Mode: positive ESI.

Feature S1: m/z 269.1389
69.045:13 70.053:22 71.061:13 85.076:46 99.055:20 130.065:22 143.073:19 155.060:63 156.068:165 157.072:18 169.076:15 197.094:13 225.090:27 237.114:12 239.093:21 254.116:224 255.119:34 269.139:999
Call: Ion C15H17N4O+, likely [M+H]+ of C15H16N4O; structure open. (p = 0.97). RT 385 s.
Peaks:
  269.139 C15H17N4O+ (precursor)
  254.116 C14H14N4O+•
  239.093 C13H11N4O+ loss of C2H6
  237.114 C14H13N4+ loss of CH4O
  225.090 C13H11N3O+•
  169.076 C11H9N2+
  156.068 C10H8N2+•
  155.060 C10H7N2+
  130.065 C9H8N+
  99.055 C4H7N2O+
  85.076 C4H9N2+
  71.061 C3H7N2+
  69.045 C3H5N2+

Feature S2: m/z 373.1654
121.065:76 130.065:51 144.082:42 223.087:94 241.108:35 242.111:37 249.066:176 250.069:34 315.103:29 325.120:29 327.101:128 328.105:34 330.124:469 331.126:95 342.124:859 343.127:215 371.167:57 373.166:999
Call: Ion C22H21N4O2+, likely [M+H]+ of C22H20N4O2; structure open. (p = 0.96). RT 388 s.
Peaks:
  373.166 C22H21N4O2+ (precursor)
  342.124 C21H16N3O2+ loss of CH5N
  330.124 C20H16N3O2+ loss of C2H5N
  327.101 C20H13N3O2+•
  249.066 C15H9N2O2+
  241.108 C13H13N4O+
  223.087 C14H11N2O+
  144.082 C10H10N+
  130.065 C9H8N+
  121.065 C8H9O+

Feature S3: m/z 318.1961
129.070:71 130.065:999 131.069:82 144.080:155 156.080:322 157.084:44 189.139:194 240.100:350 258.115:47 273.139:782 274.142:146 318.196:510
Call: Ion C21H24N3+, likely [M+H]+ of C21H23N3; structure open. (p = 0.99). RT 397 s.
Peaks:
  318.196 C21H24N3+ (precursor)
  273.139 C19H17N2+ loss of C2H7N
  189.139 C12H17N2+
  156.080 C11H10N+
  144.080 C10H10N+
  130.065 C9H8N+
  129.070 C10H9+

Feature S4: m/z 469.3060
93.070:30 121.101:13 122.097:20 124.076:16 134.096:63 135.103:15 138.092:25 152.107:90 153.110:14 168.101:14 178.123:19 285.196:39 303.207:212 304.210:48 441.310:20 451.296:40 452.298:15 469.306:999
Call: Best formula C28H40N2O4 as [M+H]+; not identified further. RT 403 s.
Peaks:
  469.306 C28H41N2O4+ (precursor)
  451.296 C28H39N2O3+ loss of H2O
  441.310 C27H41N2O3+ loss of CO
  303.207 C18H27N2O2+
  285.196 C18H25N2O+
  178.123 C11H16NO+
  168.101 C9H14NO2+
  152.107 C9H14NO+
  138.092 C8H12NO+
  134.096 C9H12N+
  124.076 C7H10NO+
  122.097 C8H12N+
  121.101 C9H13+
  93.070 C7H9+

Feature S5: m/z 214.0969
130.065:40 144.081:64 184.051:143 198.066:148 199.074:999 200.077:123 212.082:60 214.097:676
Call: Ion C12H12N3O+, likely [M+H]+ of C12H11N3O; structure open. (p = 0.77). RT 405 s.
Peaks:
  214.097 C12H12N3O+ (precursor)
  199.074 C11H9N3O+•
  198.066 C11H8N3O+ loss of CH4
  184.051 C10H6N3O+ loss of C2H6
  144.081 C10H10N+ loss of C2H2N2O

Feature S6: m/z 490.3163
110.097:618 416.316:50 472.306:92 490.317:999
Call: Composition C28H44NO6+; not identified further. (p = 1.00). RT 408 s.
Peaks:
  490.317 C28H44NO6+ (precursor)
  472.306 C28H42NO5+ loss of H2O
  416.316 C26H42NO3+ loss of C2H2O3
  110.097 C7H12N+
Chance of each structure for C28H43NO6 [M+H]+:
  Borrelidin, CC1CC(C)CC(C)C(O)C(C#N)=CC=CCC(C2CCCC2C(=O)O)OC(=O)CC(O)C(C)C1, p=14%
  something else, p=86%

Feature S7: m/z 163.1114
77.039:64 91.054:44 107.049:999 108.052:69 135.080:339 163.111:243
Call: Composition C11H15O+; not identified further. (p = 0.99). RT 419 s.
Peaks:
  163.111 C11H15O+ (precursor)
  135.080 C9H11O+ loss of C2H4
  107.049 C7H7O+ loss of C4H8
  91.054 C7H7+ loss of C4H8O
  77.039 C6H5+ loss of C5H10O

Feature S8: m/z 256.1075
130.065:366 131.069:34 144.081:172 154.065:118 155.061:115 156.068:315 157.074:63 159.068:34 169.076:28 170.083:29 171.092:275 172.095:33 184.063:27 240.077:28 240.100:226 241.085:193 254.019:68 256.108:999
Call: Ion C14H14N3O2+, likely [M+H]+ of C14H13N3O2; structure open. (p = 0.99). RT 426 s.
Peaks:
  256.108 C14H14N3O2+ (precursor)
  241.085 C13H11N3O2+•
  240.077 C13H10N3O2+ loss of CH4
  171.092 C11H11N2+ loss of C3H3NO2
  169.076 C11H9N2+ loss of C3H5NO2
  156.068 C10H8N2+•
  155.061 C10H7N2+
  154.065 C11H8N+
  144.081 C10H10N+
  130.065 C9H8N+
Chance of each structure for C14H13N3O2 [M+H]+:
  CN1C(=O)C(=Cc2c[nH]c3ccccc23)N(C)C1=O, p=32%
  3-(1H-indol-3-yl)-1-methyl-4-(methylamino)pyrrole-2,5-dione, CNC1=C(c2c[nH]c3ccccc23)C(=O)N(C)C1=O, p=6%
  CN1C(=O)NC(=Cc2cn(C)c3ccccc23)C1=O, p=4%
  something else, p=58%

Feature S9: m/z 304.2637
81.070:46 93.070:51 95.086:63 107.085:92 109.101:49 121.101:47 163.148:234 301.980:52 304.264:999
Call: Composition C20H34NO+; not identified further. (p = 0.99). RT 443 s.
Peaks:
  304.264 C20H34NO+ (precursor)
  163.148 C12H19+
  121.101 C9H13+
  109.101 C8H13+
  107.085 C8H11+
  95.086 C7H11+
  93.070 C7H9+
  81.070 C6H9+

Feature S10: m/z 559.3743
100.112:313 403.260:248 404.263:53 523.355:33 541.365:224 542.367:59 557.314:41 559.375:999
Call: C32H51N2O6+ fits the precursor and fragments; [M+H]+ of C32H50N2O6. Structure not assigned. RT 443 s.
Peaks:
  559.375 C32H51N2O6+ (precursor)
  541.365 C32H49N2O5+ loss of H2O
  523.355 C32H47N2O4+ loss of 2 H2O
  403.260 C23H35N2O4+
  100.112 C6H14N+

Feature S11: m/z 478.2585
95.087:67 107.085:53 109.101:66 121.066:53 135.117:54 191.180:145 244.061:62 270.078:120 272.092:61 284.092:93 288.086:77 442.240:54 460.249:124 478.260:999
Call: Best ion formula, uncertain: C29H36NO5+. (p = 0.75). RT 455 s.
Peaks:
  478.260 C29H36NO5+ (precursor)
  460.249 C29H34NO4+ loss of H2O
  442.240 C29H32NO3+ loss of 2 H2O
  288.086 C15H14NO5+
  284.092 C16H14NO4+
  272.092 C15H14NO4+
  270.078 C15H12NO4+
  244.061 C13H10NO4+
  135.117 C10H15+
  121.066 C8H9O+
  109.101 C8H13+
  107.085 C8H11+
  95.087 C7H11+

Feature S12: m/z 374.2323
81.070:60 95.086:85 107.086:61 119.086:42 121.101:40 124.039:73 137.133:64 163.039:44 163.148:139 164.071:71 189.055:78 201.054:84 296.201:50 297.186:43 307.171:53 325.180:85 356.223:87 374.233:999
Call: Ion C22H32NO4+, likely [M+H]+ of C22H31NO4; structure open. (p = 0.92). RT 458 s.
Peaks:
  374.233 C22H32NO4+ (precursor)
  356.223 C22H30NO3+ loss of H2O
  325.180 C21H25O3+ loss of CH7NO
  307.171 C21H23O2+ loss of CH9NO2
  297.186 C20H25O2+ loss of C2H7NO2
  296.201 C20H26NO+ loss of C2H6O3
  201.054 C12H9O3+
  189.055 C11H9O3+
  164.071 C9H10NO2+
  163.148 C12H19+
  163.039 C9H7O3+
  137.133 C10H17+
  124.039 C6H6NO2+
  121.101 C9H13+
  119.086 C9H11+
  107.086 C8H11+
  95.086 C7H11+
  81.070 C6H9+

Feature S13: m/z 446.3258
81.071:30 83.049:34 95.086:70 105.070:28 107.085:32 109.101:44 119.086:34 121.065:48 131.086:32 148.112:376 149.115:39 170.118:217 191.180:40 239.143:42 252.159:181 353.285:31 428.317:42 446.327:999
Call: Composition C27H44NO4+; not identified further. (p = 0.98). RT 482 s.
Peaks:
  446.327 C27H44NO4+ (precursor)
  428.317 C27H42NO3+ loss of H2O
  353.285 C25H37O+ loss of C2H7NO3
  252.159 C14H22NO3+
  239.143 C17H19O+
  170.118 C9H16NO2+
  148.112 C10H14N+
  131.086 C10H11+
  121.065 C8H9O+
  119.086 C9H11+
  109.101 C8H13+
  107.085 C8H11+
  105.070 C8H9+
  95.086 C7H11+
  83.049 C5H7O+
  81.071 C6H9+

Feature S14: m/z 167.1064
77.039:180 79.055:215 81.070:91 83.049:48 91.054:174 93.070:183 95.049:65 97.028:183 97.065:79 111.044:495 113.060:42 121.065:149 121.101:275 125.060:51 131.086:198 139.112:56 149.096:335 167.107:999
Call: Composition C10H15O2+; not identified further. (p = 0.99). RT 508 s.
Peaks:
  167.107 C10H15O2+ (precursor)
  149.096 C10H13O+ loss of H2O
  139.112 C9H15O+ loss of CO
  131.086 C10H11+ loss of 2 H2O
  125.060 C7H9O2+ loss of C3H6
  121.101 C9H13+ loss of CH2O2
  121.065 C8H9O+ loss of C2H6O
  113.060 C6H9O2+ loss of C4H6
  111.044 C6H7O2+ loss of C4H8
  97.065 C6H9O+ loss of C4H6O
  97.028 C5H5O2+ loss of C5H10
  95.049 C6H7O+ loss of C4H8O
  93.070 C7H9+ loss of C3H6O2
  91.054 C7H7+ loss of C3H8O2
  83.049 C5H7O+ loss of C5H8O
  81.070 C6H9+ loss of C4H6O2
  79.055 C6H7+ loss of C4H8O2
  77.039 C6H5+ loss of C4H10O2

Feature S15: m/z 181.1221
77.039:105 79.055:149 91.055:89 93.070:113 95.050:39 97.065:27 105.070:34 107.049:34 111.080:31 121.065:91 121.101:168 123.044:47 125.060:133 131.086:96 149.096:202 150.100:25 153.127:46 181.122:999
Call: Composition C11H17O2+; not identified further. (p = 1.00). RT 508 s.
Peaks:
  181.122 C11H17O2+ (precursor)
  153.127 C10H17O+ loss of CO
  149.096 C10H13O+ loss of CH4O
  131.086 C10H11+ loss of CH6O2
  125.060 C7H9O2+ loss of C4H8
  123.044 C7H7O2+ loss of C4H10
  121.101 C9H13+ loss of C2H4O2
  121.065 C8H9O+ loss of C3H8O
  111.080 C7H11O+ loss of C4H6O
  107.049 C7H7O+ loss of C4H10O
  105.070 C8H9+ loss of C3H8O2
  97.065 C6H9O+ loss of C5H8O
  95.050 C6H7O+ loss of C5H10O
  93.070 C7H9+ loss of C4H8O2
  91.055 C7H7+ loss of C4H10O2
  79.055 C6H7+
  77.039 C6H5+

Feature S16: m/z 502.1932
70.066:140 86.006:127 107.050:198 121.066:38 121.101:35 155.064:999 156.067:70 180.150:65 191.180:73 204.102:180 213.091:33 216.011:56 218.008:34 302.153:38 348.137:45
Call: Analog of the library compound (CC(C)C(=NC(=O)C(C)CCC(=CCl)Cc1ccccc1)C(=O)N1CCCC1c1nccs1); mass difference +15.9949, +O. That gives C26H32ClN3O3S ([M+H]+). The formula is firmer than the structure. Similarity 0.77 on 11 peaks. RT 509 s.
Peaks:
  213.091 C14H13O2+
  155.064 C7H11N2S+
  107.050 C7H7O+
  86.006 C3H4NS+
  70.066 C4H8N+

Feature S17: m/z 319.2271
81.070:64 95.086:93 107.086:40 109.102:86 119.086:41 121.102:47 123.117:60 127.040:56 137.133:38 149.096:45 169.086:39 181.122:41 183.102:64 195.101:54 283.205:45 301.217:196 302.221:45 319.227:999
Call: Composition C20H31O3+; not identified further. (p = 1.00). RT 512 s.
Peaks:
  319.227 C20H31O3+ (precursor)
  301.217 C20H29O2+ loss of H2O
  283.205 C20H27O+ loss of 2 H2O
  195.101 C11H15O3+
  183.102 C10H15O3+
  181.122 C11H17O2+
  169.086 C9H13O3+
  149.096 C10H13O+
  137.133 C10H17+
  127.040 C6H7O3+
  123.117 C9H15+
  121.102 C9H13+
  119.086 C9H11+
  109.102 C8H13+
  107.086 C8H11+
  95.086 C7H11+
  81.070 C6H9+

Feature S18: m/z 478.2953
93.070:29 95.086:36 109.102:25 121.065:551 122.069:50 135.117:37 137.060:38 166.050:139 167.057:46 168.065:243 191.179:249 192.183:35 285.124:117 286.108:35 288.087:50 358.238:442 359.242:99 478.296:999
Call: Ion C30H40NO4+, likely [M+H]+ of C30H39NO4; structure open. (p = 0.99). RT 520 s.
Peaks:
  478.296 C30H40NO4+ (precursor)
  358.238 C22H32NO3+
  286.108 C16H16NO4+
  168.065 C8H10NO3+
  166.050 C8H8NO3+
  137.060 C8H9O2+
  135.117 C10H15+
  121.065 C8H9O+
  109.102 C8H13+
  95.086 C7H11+
  93.070 C7H9+

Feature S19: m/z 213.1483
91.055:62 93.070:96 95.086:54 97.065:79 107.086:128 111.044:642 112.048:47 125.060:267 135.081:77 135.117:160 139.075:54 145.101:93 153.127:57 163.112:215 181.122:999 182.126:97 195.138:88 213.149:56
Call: Composition C12H21O3+; not identified further. (p = 1.00). RT 523 s.
Peaks:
  213.149 C12H21O3+ (precursor)
  195.138 C12H19O2+ loss of H2O
  181.122 C11H17O2+ loss of CH4O
  163.112 C11H15O+ loss of CH6O2
  153.127 C10H17O+ loss of C2H4O2
  145.101 C11H13+ loss of CH8O3
  139.075 C8H11O2+ loss of C4H10O
  135.117 C10H15+ loss of C2H6O3
  135.081 C9H11O+ loss of C3H10O2
  125.060 C7H9O2+ loss of C5H12O
  111.044 C6H7O2+
  107.086 C8H11+
  97.065 C6H9O+
  95.086 C7H11+
  93.070 C7H9+
  91.055 C7H7+

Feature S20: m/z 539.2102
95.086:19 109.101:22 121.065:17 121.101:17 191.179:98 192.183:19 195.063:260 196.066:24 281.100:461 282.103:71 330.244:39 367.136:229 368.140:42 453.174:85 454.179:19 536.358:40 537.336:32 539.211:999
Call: Composition C24H36NaO12+; not identified further. (p = 1.00). RT 526 s.
Peaks:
  539.211 C24H36NaO12+ (precursor)
  195.063 C8H12NaO4+
  109.101 C8H13+
  95.086 C7H11+

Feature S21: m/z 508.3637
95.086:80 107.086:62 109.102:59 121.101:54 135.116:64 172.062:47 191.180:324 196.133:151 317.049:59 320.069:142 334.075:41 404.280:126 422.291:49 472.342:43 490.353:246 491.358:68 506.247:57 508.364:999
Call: Best ion formula, uncertain: C29H50NO6+. (p = 0.65). RT 527 s.
Peaks:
  508.364 C29H50NO6+ (precursor)
  490.353 C29H48NO5+ loss of H2O
  472.342 C29H46NO4+ loss of 2 H2O
  422.291 C24H40NO5+ loss of C5H10O
  404.280 C24H38NO4+
  196.133 C11H18NO2+
  135.116 C10H15+
  121.101 C9H13+
  109.102 C8H13+
  107.086 C8H11+
  95.086 C7H11+

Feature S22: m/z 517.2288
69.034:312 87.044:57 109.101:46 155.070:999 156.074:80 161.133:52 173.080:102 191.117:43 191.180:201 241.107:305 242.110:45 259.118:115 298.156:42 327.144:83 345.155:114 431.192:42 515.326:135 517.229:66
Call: Composition C24H37O12+; not identified further. (p = 0.94). RT 527 s.
Peaks:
  517.229 C24H37O12+ (precursor)
  431.192 C20H31O10+ loss of C4H6O2
  345.155 C16H25O8+
  327.144 C16H23O7+
  259.118 C12H19O6+
  241.107 C12H17O5+
  173.080 C8H13O4+
  161.133 C12H17+
  155.070 C8H11O3+
  109.101 C8H13+
  87.044 C4H7O2+
  69.034 C4H5O+

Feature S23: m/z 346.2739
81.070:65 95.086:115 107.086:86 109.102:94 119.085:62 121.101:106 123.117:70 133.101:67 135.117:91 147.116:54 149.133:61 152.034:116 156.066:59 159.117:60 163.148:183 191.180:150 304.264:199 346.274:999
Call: Ion C22H36NO2+, likely [M+H]+ of C22H35NO2; structure open. (p = 0.79). RT 528 s.
Peaks:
  346.274 C22H36NO2+ (precursor)
  304.264 C20H34NO+ loss of C2H2O
  163.148 C12H19+
  159.117 C12H15+
  149.133 C11H17+
  147.116 C11H15+
  135.117 C10H15+
  133.101 C10H13+
  123.117 C9H15+
  121.101 C9H13+
  119.085 C9H11+
  109.102 C8H13+
  107.086 C8H11+
  95.086 C7H11+
  81.070 C6H9+

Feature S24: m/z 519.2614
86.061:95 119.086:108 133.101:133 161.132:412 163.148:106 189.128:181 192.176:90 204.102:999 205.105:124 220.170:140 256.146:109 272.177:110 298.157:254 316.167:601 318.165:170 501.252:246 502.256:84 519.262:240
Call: Composition C28H40ClN2O5+; not identified further. (p = 0.99). RT 537 s.
Peaks:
  519.262 C28H40ClN2O5+ (precursor)
  501.252 C28H38ClN2O4+ loss of H2O
  316.167 C16H27ClNO3+
  298.157 C16H25ClNO2+
  272.177 C15H27ClNO+
  256.146 C14H23ClNO+
  220.170 C14H22NO+
  204.102 C12H14NO2+
  192.176 C13H22N+
  189.128 C13H17O+
  163.148 C12H19+
  161.132 C12H17+
  133.101 C10H13+
  119.086 C9H11+
  86.061 C4H8NO+

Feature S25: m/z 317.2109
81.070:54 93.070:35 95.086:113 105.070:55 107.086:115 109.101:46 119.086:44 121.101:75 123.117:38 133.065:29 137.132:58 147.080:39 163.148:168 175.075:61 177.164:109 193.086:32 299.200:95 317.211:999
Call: Composition C20H29O3+; not identified further. (p = 1.00). RT 537 s.
Peaks:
  317.211 C20H29O3+ (precursor)
  299.200 C20H27O2+ loss of H2O
  193.086 C11H13O3+
  177.164 C13H21+
  175.075 C11H11O2+
  163.148 C12H19+
  147.080 C10H11O+
  137.132 C10H17+
  133.065 C9H9O+
  123.117 C9H15+
  121.101 C9H13+
  119.086 C9H11+
  109.101 C8H13+
  107.086 C8H11+
  105.070 C8H9+
  95.086 C7H11+
  93.070 C7H9+
  81.070 C6H9+

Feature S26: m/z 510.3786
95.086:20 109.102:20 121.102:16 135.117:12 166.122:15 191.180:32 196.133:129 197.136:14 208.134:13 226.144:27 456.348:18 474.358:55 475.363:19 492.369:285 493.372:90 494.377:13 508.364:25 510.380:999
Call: Composition C29H52NO6+; not identified further. (p = 0.99). RT 537 s.
Peaks:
  510.380 C29H52NO6+ (precursor)
  492.369 C29H50NO5+ loss of H2O
  474.358 C29H48NO4+ loss of 2 H2O
  456.348 C29H46NO3+ loss of 3 H2O
  226.144 C12H20NO3+
  208.134 C12H18NO2+
  196.133 C11H18NO2+
  166.122 C10H16NO+
  135.117 C10H15+
  121.102 C9H13+
  109.102 C8H13+
  95.086 C7H11+
Chance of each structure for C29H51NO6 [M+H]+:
  CCCCCCCCCCCCCCCCCC1(C)OC(=O)C(CN2C(=O)CCC2C(=O)OC)C1O, p=11%
  CCCCCCCC(O)CCCCCCC(C(=O)O)C(O)CCC1(O)CC(CC2=CCN=C2)CC1O, p=7%
  something else, p=82%

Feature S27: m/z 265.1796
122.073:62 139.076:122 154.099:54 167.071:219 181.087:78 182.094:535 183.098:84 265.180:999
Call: Ion C16H25O3+, likely [M+H]+ of C16H24O3; structure open. (p = 0.93). RT 539 s.
Peaks:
  265.180 C16H25O3+ (precursor)
  182.094 C10H14O3+•
  181.087 C10H13O3+ loss of C6H12
  167.071 C9H11O3+ loss of C7H14
  139.076 C8H11O2+
  122.073 C8H10O+•

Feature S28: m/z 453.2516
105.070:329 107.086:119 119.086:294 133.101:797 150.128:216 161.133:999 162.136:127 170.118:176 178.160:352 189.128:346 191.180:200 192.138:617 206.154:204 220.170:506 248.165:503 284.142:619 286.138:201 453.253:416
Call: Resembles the [M+H]+ spectrum of Smenamide D (COC1=CC(=O)N(C(=O)C(C)=CC(C)CCC(=CCl)CCCN(C)C(C)=O)C1CC(C)C, m/z 467.2671); the precursor differs by -CH2. Formula C24H37ClN2O4, [M+H]+. Reads as one CH2 fewer (demethylated form or lower homolog). The formula is firmer than the structure. RT 554 s.
Peaks:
  453.253 C24H38ClN2O4+ (precursor)
  284.142 C15H23ClNO2+
  248.165 C15H22NO2+
  220.170 C14H22NO+
  206.154 C13H20NO+
  192.138 C12H18NO+
  189.128 C13H17O+
  178.160 C12H20N+
  170.118 C9H16NO2+
  161.133 C12H17+
  150.128 C10H16N+
  133.101 C10H13+
  119.086 C9H11+
  107.086 C8H11+
  105.070 C8H9+

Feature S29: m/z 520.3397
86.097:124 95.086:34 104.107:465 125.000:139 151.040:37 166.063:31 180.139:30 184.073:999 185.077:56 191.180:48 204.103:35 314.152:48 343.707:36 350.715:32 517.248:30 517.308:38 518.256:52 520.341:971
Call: Fragments are those of a lysophosphatidylcholine. Mass fits LPC 18:2, C26H50NO7P, as [M+H]+. RT 568 s.
Peaks:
  520.341 C26H51NO7P+ (precursor)
  184.073 C5H15NO4P+
  125.000 C2H6O4P+
  104.107 C5H14NO+
  86.097 C5H12N+

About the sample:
Source: Smenospongia (sponge)
Sample metadata: extract: dichloromethane-methanol (1:1); material: frozen sponge tissue; setting: Florida Keys; method: C18 reversed phase, positive ESI, Bruker ImpactII Qq-TOF
Project: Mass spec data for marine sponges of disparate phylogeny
